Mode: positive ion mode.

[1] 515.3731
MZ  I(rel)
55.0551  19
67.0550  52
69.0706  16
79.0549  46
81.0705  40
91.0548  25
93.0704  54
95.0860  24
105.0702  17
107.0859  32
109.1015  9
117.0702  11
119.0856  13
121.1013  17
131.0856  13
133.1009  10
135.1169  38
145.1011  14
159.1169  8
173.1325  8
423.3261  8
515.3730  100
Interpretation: Ion formula C32H51O5+; adduct and structure open. Collision energy 27.5.
Peak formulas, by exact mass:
515.3730: precursor
423.3261: C29H43O2+ loss of C3H8O3
173.1325: C13H17+
159.1169: C12H15+
145.1011: C11H13+
135.1169: C10H15+
133.1009: C10H13+
131.0856: C10H11+
121.1013: C9H13+
119.0856: C9H11+
117.0702: C9H9+
109.1015: C8H13+
107.0859: C8H11+
105.0702: C8H9+
95.0860: C7H11+
93.0704: C7H9+
91.0548: C7H7+
81.0705: C6H9+
79.0549: C6H7+
69.0706: C5H9+
67.0550: C5H7+
55.0551: C4H7+

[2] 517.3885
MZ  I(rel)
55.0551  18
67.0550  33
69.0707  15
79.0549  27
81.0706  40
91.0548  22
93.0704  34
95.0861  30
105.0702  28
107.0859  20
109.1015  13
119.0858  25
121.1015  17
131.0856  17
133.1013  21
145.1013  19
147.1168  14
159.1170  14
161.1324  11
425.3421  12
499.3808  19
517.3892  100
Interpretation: Ion formula C32H53O5+; adduct and structure open. Collision energy 27.5.
Peak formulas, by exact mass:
517.3892: precursor
425.3421: C29H45O2+ loss of C3H8O3
161.1324: C12H17+
159.1170: C12H15+
147.1168: C11H15+
145.1013: C11H13+
133.1013: C10H13+
131.0856: C10H11+
121.1015: C9H13+
119.0858: C9H11+
109.1015: C8H13+
107.0859: C8H11+
105.0702: C8H9+
95.0861: C7H11+
93.0704: C7H9+
91.0548: C7H7+
81.0706: C6H9+
79.0549: C6H7+
69.0707: C5H9+
67.0550: C5H7+
55.0551: C4H7+

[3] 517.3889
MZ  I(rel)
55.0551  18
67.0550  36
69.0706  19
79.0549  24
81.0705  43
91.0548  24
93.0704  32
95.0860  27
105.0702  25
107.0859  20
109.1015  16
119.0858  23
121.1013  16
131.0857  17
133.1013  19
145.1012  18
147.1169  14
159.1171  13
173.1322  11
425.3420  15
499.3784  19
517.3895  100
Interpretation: Ion formula C32H53O5+; adduct and structure open. Collision energy 27.5.
Peak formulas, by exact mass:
517.3895: precursor
499.3784: C32H51O4+ loss of H2O
425.3420: C29H45O2+ loss of C3H8O3
173.1322: C13H17+
159.1171: C12H15+
147.1169: C11H15+
145.1012: C11H13+
133.1013: C10H13+
131.0857: C10H11+
121.1013: C9H13+
119.0858: C9H11+
109.1015: C8H13+
107.0859: C8H11+
105.0702: C8H9+
95.0860: C7H11+
93.0704: C7H9+
91.0548: C7H7+
81.0705: C6H9+
79.0549: C6H7+
69.0706: C5H9+
67.0550: C5H7+
55.0551: C4H7+

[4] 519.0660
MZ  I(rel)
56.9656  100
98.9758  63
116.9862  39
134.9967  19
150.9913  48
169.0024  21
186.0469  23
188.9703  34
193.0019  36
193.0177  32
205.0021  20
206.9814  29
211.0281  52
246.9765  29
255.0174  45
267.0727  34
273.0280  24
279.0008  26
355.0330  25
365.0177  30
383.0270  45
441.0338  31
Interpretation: Unassigned. Collision energy 27.5.

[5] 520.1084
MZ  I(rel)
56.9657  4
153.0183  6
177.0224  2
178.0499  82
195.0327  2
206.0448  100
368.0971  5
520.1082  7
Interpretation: Likely formula C23H21NO13 ([M+H]+, ion C23H22NO13+). Collision energy 27.5.
Peak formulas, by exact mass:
520.1082: precursor
368.0971: C16H18NO9+
206.0448: C10H8NO4+
178.0499: C9H8NO3+
153.0183: C7H5O4+

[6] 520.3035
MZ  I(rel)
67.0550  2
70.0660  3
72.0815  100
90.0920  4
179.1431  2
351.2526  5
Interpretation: Not annotated. Collision energy 27.5.

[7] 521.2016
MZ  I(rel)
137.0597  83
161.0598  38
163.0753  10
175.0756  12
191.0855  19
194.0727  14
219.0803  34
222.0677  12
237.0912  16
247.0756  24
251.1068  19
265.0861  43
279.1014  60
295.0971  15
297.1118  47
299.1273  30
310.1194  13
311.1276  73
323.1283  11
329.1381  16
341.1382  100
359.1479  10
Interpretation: Ion formula C26H33O11+; adduct and structure open. Collision energy 27.5.
Peak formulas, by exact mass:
359.1479: C20H23O6+
341.1382: C20H21O5+
329.1381: C19H21O5+
323.1283: C20H19O4+
311.1276: C19H19O4+
310.1194: C19H18O4+•
299.1273: C18H19O4+
297.1118: C18H17O4+
295.0971: C18H15O4+
279.1014: C18H15O3+
265.0861: C17H13O3+
251.1068: C17H15O2+
247.0756: C17H11O2+
237.0912: C16H13O2+
222.0677: C15H10O2+•
219.0803: C16H11O+
194.0727: C14H10O+•
191.0855: C15H11+
175.0756: C11H11O2+
163.0753: C10H11O2+
161.0598: C10H9O2+
137.0597: C8H9O2+

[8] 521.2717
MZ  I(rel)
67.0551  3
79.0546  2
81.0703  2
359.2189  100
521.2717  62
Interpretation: Likely formula C26H42O9 ([M+Na]+, ion C26H42NaO9+). Collision energy 27.5.
Peak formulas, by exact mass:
521.2717: precursor
359.2189: C20H32NaO4+

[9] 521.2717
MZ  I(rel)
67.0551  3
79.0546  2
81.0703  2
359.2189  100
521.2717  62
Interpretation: Likely formula C26H42O9 ([M+Na]+, ion C26H42NaO9+). Collision energy 27.5.
Peak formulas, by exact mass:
521.2717: precursor
359.2189: C20H32NaO4+

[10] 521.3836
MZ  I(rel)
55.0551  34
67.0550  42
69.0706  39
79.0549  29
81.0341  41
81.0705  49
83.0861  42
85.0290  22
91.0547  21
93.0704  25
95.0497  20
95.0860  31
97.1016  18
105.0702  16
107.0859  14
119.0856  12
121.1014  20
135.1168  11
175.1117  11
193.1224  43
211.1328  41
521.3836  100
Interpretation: Ion formula C31H53O6+; adduct and structure open. Collision energy 27.5.
Peak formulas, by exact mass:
521.3836: precursor
211.1328: C12H19O3+
193.1224: C12H17O2+
175.1117: C12H15O+
135.1168: C10H15+
121.1014: C9H13+
119.0856: C9H11+
107.0859: C8H11+
105.0702: C8H9+
97.1016: C7H13+
95.0860: C7H11+
95.0497: C6H7O+
93.0704: C7H9+
91.0547: C7H7+
85.0290: C4H5O2+
83.0861: C6H11+
81.0705: C6H9+
81.0341: C5H5O+
79.0549: C6H7+
69.0706: C5H9+
67.0550: C5H7+
55.0551: C4H7+

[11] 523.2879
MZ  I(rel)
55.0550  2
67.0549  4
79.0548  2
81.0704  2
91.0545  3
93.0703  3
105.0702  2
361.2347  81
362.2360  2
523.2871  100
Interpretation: Likely formula C26H44O9 ([M+Na]+, ion C26H44NaO9+). Collision energy 27.5.
Peak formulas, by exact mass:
523.2871: precursor
361.2347: C20H34NaO4+
67.0549: C5H7+
Candidates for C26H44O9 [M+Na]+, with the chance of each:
CC(O)(CC(=O)O)CC(=O)OCC1=CC(O)C2(C)CCC(C(C)(C)O)C2CCC(C)(O)C(O)CC1 (in silico) 11%
none of these 89%

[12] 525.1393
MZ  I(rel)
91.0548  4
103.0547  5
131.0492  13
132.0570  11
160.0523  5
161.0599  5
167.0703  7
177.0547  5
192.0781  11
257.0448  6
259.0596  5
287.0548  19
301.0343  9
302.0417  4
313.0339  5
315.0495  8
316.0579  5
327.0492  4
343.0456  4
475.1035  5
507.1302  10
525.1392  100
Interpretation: Likely formula C27H24O11 ([M+H]+, ion C27H25O11+). Collision energy 27.5.
Peak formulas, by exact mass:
525.1392: precursor
475.1035: C26H19O9+ loss of CH6O2
343.0456: C17H11O8+
327.0492: C17H11O7+
316.0579: C16H12O7+•
315.0495: C16H11O7+
313.0339: C16H9O7+
302.0417: C15H10O7+•
301.0343: C15H9O7+
287.0548: C15H11O6+
259.0596: C14H11O5+
257.0448: C14H9O5+
192.0781: C11H12O3+•
177.0547: C10H9O3+
167.0703: C9H11O3+
161.0599: C10H9O2+
160.0523: C10H8O2+•
132.0570: C9H8O+•
131.0492: C9H7O+
103.0547: C8H7+
91.0548: C7H7+
Candidates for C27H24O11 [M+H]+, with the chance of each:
Palstatin, COc1cc(C2Oc3cc(-c4cc(=O)c5c(O)cc(O)cc5o4)cc(OC)c3OC2CO)cc(OC)c1O 44%
COc1cc2c(c(-c3cc(=O)c4c(O)cc(O)cc4o3)c1)OC(c1cc(OC)c(O)c(OC)c1)C(CO)O2 4%
none of these 52%

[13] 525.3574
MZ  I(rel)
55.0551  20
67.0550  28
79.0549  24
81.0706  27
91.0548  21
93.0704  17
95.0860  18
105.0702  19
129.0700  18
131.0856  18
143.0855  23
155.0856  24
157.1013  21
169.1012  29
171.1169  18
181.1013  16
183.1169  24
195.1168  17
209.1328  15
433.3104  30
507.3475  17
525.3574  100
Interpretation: Ion formula C33H49O5+; adduct and structure open. Collision energy 27.5.
Peak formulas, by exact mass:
525.3574: precursor
507.3475: C33H47O4+ loss of H2O
433.3104: C30H41O2+ loss of C3H8O3
209.1328: C16H17+
195.1168: C15H15+
183.1169: C14H15+
181.1013: C14H13+
171.1169: C13H15+
169.1012: C13H13+
157.1013: C12H13+
155.0856: C12H11+
143.0855: C11H11+
131.0856: C10H11+
129.0700: C10H9+
105.0702: C8H9+
95.0860: C7H11+
93.0704: C7H9+
91.0548: C7H7+
81.0706: C6H9+
79.0549: C6H7+
67.0550: C5H7+
55.0551: C4H7+

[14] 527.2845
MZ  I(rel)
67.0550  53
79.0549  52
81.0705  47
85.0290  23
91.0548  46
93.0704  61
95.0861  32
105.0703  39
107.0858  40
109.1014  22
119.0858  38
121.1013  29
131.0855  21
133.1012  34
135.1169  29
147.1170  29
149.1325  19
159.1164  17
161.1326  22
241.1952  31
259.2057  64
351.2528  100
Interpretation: Ion formula C27H43O10+; adduct and structure open. Collision energy 27.5.
Peak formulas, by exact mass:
351.2528: C21H35O4+
259.2057: C18H27O+
241.1952: C18H25+
161.1326: C12H17+
159.1164: C12H15+
149.1325: C11H17+
147.1170: C11H15+
135.1169: C10H15+
133.1012: C10H13+
131.0855: C10H11+
121.1013: C9H13+
119.0858: C9H11+
109.1014: C8H13+
107.0858: C8H11+
105.0703: C8H9+
95.0861: C7H11+
93.0704: C7H9+
91.0548: C7H7+
85.0290: C4H5O2+
81.0705: C6H9+
79.0549: C6H7+
67.0550: C5H7+

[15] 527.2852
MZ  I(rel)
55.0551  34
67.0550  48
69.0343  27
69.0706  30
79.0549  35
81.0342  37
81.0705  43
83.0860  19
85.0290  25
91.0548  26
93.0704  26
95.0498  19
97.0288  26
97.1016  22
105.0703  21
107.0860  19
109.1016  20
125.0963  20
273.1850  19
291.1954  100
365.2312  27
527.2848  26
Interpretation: Ion formula C27H43O10+; adduct and structure open. Collision energy 27.5.
Peak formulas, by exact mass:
527.2848: precursor
291.1954: C18H27O3+
273.1850: C18H25O2+
125.0963: C8H13O+
109.1016: C8H13+
107.0860: C8H11+
105.0703: C8H9+
97.1016: C7H13+
97.0288: C5H5O2+
95.0498: C6H7O+
93.0704: C7H9+
91.0548: C7H7+
85.0290: C4H5O2+
83.0860: C6H11+
81.0705: C6H9+
81.0342: C5H5O+
79.0549: C6H7+
69.0706: C5H9+
69.0343: C4H5O+
67.0550: C5H7+
55.0551: C4H7+

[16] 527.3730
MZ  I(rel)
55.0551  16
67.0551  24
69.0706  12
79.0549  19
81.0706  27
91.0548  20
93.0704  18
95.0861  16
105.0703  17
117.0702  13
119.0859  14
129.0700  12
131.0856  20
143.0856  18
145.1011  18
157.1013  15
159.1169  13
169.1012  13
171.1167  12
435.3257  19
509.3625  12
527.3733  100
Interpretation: Ion formula C33H51O5+; adduct and structure open. Collision energy 27.5.
Peak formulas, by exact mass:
527.3733: precursor
509.3625: C33H49O4+ loss of H2O
435.3257: C30H43O2+ loss of C3H8O3
171.1167: C13H15+
169.1012: C13H13+
159.1169: C12H15+
157.1013: C12H13+
145.1011: C11H13+
143.0856: C11H11+
131.0856: C10H11+
129.0700: C10H9+
119.0859: C9H11+
117.0702: C9H9+
105.0703: C8H9+
95.0861: C7H11+
93.0704: C7H9+
91.0548: C7H7+
81.0706: C6H9+
79.0549: C6H7+
69.0706: C5H9+
67.0551: C5H7+
55.0551: C4H7+

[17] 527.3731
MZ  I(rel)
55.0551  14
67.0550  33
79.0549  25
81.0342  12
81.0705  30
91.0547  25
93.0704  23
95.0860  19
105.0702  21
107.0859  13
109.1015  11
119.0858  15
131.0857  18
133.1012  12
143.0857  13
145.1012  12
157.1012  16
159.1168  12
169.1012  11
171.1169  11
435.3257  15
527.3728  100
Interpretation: Ion formula C33H51O5+; adduct and structure open. Collision energy 27.5.
Peak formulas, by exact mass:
527.3728: precursor
435.3257: C30H43O2+ loss of C3H8O3
171.1169: C13H15+
169.1012: C13H13+
159.1168: C12H15+
157.1012: C12H13+
145.1012: C11H13+
143.0857: C11H11+
133.1012: C10H13+
131.0857: C10H11+
119.0858: C9H11+
109.1015: C8H13+
107.0859: C8H11+
105.0702: C8H9+
95.0860: C7H11+
93.0704: C7H9+
91.0547: C7H7+
81.0705: C6H9+
81.0342: C5H5O+
79.0549: C6H7+
67.0550: C5H7+
55.0551: C4H7+

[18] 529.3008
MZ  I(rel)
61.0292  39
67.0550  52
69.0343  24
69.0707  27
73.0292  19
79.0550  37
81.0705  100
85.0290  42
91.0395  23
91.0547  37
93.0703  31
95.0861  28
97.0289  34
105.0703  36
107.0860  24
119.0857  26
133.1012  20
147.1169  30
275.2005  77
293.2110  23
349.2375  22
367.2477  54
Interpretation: Ion formula C27H45O10+; adduct and structure open. Collision energy 27.5.
Peak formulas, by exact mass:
367.2477: C21H35O5+
349.2375: C21H33O4+
293.2110: C18H29O3+
275.2005: C18H27O2+
147.1169: C11H15+
133.1012: C10H13+
119.0857: C9H11+
107.0860: C8H11+
105.0703: C8H9+
97.0289: C5H5O2+
95.0861: C7H11+
93.0703: C7H9+
91.0547: C7H7+
91.0395: C3H7O3+
85.0290: C4H5O2+
81.0705: C6H9+
79.0550: C6H7+
73.0292: C3H5O2+
69.0707: C5H9+
69.0343: C4H5O+
67.0550: C5H7+
61.0292: C2H5O2+
Candidates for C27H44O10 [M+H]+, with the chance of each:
CCC=CCC1C(=O)C=CC1CCCCCCCC(=O)OCC(O)COC1OC(CO)C(O)C(O)C1O 11%
none of these 89%

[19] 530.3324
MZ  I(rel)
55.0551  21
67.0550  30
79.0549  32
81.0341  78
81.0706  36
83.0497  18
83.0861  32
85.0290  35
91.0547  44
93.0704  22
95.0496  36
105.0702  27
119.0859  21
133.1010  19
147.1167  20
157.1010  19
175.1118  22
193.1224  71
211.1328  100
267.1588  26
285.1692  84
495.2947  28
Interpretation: Likely formula C27H44O9 ([M+NH4]+, ion C27H48NO9+). Collision energy 27.5.
Peak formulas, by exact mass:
495.2947: C27H43O8+ loss of H2O + NH3
285.1692: C15H25O5+
267.1588: C15H23O4+
211.1328: C12H19O3+
193.1224: C12H17O2+
175.1118: C12H15O+
157.1010: C12H13+
147.1167: C11H15+
133.1010: C10H13+
119.0859: C9H11+
105.0702: C8H9+
95.0496: C6H7O+
93.0704: C7H9+
91.0547: C7H7+
85.0290: C4H5O2+
83.0861: C6H11+
83.0497: C5H7O+
81.0706: C6H9+
81.0341: C5H5O+
79.0549: C6H7+
67.0550: C5H7+
55.0551: C4H7+

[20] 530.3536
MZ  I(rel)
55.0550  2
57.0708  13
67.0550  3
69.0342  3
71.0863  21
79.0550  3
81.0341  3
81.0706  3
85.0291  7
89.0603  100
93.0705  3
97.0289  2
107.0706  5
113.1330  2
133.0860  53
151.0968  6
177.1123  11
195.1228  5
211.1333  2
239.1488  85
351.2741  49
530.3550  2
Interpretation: Likely formula C24H48O11 ([M+NH4]+, ion C24H52NO11+). Collision energy 27.5.
Peak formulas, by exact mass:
530.3550: precursor
351.2741: C18H39O6+
239.1488: C10H23O6+
195.1228: C8H19O5+
177.1123: C8H17O4+
151.0968: C6H15O4+
133.0860: C6H13O3+
107.0706: C4H11O3+
89.0603: C4H9O2+
85.0291: C4H5O2+
71.0863: C5H11+
57.0708: C4H9+
Candidates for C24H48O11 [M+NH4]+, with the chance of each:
CCCCCCCCOCCOCCOCCOCCOCCOC1OC(CO)C(O)C(O)C1O (in silico) 15%
none of these 85%

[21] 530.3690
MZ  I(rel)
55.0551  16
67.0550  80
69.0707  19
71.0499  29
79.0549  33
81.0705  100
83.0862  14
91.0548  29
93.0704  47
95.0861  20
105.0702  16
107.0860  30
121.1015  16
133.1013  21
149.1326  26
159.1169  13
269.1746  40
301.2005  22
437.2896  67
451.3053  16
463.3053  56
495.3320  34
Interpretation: Likely formula C28H48O8 ([M+NH4]+, ion C28H52NO8+). Collision energy 27.5.
Peak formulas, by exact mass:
495.3320: C28H47O7+ loss of H2O + NH3
463.3053: C27H43O6+ loss of CH9NO2
451.3053: C26H43O6+ loss of C2H9NO2
437.2896: C25H41O6+ loss of C3H11NO2
301.2005: C16H29O5+
269.1746: C15H25O4+
159.1169: C12H15+
149.1326: C11H17+
133.1013: C10H13+
121.1015: C9H13+
107.0860: C8H11+
105.0702: C8H9+
95.0861: C7H11+
93.0704: C7H9+
91.0548: C7H7+
83.0862: C6H11+
81.0705: C6H9+
79.0549: C6H7+
71.0499: C4H7O+
69.0707: C5H9+
67.0550: C5H7+
55.0551: C4H7+

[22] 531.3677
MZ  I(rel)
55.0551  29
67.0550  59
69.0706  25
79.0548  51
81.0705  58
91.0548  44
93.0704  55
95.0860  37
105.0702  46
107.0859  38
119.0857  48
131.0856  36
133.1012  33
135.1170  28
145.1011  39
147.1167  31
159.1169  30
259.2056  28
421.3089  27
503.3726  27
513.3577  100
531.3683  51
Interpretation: Ion formula C32H51O6+; adduct and structure open. Collision energy 27.5.
Peak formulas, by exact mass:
531.3683: precursor
513.3577: C32H49O5+ loss of H2O
503.3726: C31H51O5+ loss of CO
421.3089: C29H41O2+
259.2056: C18H27O+
159.1169: C12H15+
147.1167: C11H15+
145.1011: C11H13+
135.1170: C10H15+
133.1012: C10H13+
131.0856: C10H11+
119.0857: C9H11+
107.0859: C8H11+
105.0702: C8H9+
95.0860: C7H11+
93.0704: C7H9+
91.0548: C7H7+
81.0705: C6H9+
79.0548: C6H7+
69.0706: C5H9+
67.0550: C5H7+
55.0551: C4H7+

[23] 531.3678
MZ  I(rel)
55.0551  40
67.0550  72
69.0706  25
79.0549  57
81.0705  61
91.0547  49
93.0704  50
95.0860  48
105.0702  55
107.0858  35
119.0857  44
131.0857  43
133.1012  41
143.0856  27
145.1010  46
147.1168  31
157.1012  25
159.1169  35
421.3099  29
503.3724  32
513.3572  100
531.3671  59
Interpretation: Ion formula C32H51O6+; adduct and structure open. Collision energy 27.5.
Peak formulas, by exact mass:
531.3671: precursor
513.3572: C32H49O5+ loss of H2O
503.3724: C31H51O5+ loss of CO
421.3099: C29H41O2+
159.1169: C12H15+
157.1012: C12H13+
147.1168: C11H15+
145.1010: C11H13+
143.0856: C11H11+
133.1012: C10H13+
131.0857: C10H11+
119.0857: C9H11+
107.0858: C8H11+
105.0702: C8H9+
95.0860: C7H11+
93.0704: C7H9+
91.0547: C7H7+
81.0705: C6H9+
79.0549: C6H7+
69.0706: C5H9+
67.0550: C5H7+
55.0551: C4H7+

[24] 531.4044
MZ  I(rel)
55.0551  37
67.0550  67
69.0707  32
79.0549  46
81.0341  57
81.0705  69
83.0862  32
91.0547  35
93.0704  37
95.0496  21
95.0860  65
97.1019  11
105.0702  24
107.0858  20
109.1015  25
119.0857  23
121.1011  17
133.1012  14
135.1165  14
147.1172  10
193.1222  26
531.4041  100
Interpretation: Ion formula C33H55O5+; adduct and structure open. Collision energy 27.5.
Peak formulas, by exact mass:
531.4041: precursor
193.1222: C12H17O2+
147.1172: C11H15+
135.1165: C10H15+
133.1012: C10H13+
121.1011: C9H13+
119.0857: C9H11+
109.1015: C8H13+
107.0858: C8H11+
105.0702: C8H9+
97.1019: C7H13+
95.0860: C7H11+
95.0496: C6H7O+
93.0704: C7H9+
91.0547: C7H7+
83.0862: C6H11+
81.0705: C6H9+
81.0341: C5H5O+
79.0549: C6H7+
69.0707: C5H9+
67.0550: C5H7+
55.0551: C4H7+

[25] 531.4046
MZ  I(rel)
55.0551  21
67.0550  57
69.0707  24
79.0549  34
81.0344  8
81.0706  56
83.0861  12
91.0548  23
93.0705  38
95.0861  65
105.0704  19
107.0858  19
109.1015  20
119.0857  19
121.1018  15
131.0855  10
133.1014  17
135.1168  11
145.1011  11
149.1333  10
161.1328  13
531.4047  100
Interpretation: Ion formula C33H55O5+; adduct and structure open. Collision energy 27.5.
Peak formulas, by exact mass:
531.4047: precursor
161.1328: C12H17+
149.1333: C11H17+
145.1011: C11H13+
135.1168: C10H15+
133.1014: C10H13+
131.0855: C10H11+
121.1018: C9H13+
119.0857: C9H11+
109.1015: C8H13+
107.0858: C8H11+
105.0704: C8H9+
95.0861: C7H11+
93.0705: C7H9+
91.0548: C7H7+
83.0861: C6H11+
81.0706: C6H9+
81.0344: C5H5O+
79.0549: C6H7+
69.0707: C5H9+
67.0550: C5H7+
55.0551: C4H7+

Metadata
Source given for the study: Cheniella glauca
Mass spectrometer: Q Exactive
Title: Reference metabolome of Cheniella glauca, several tissues, redundant spectra removed
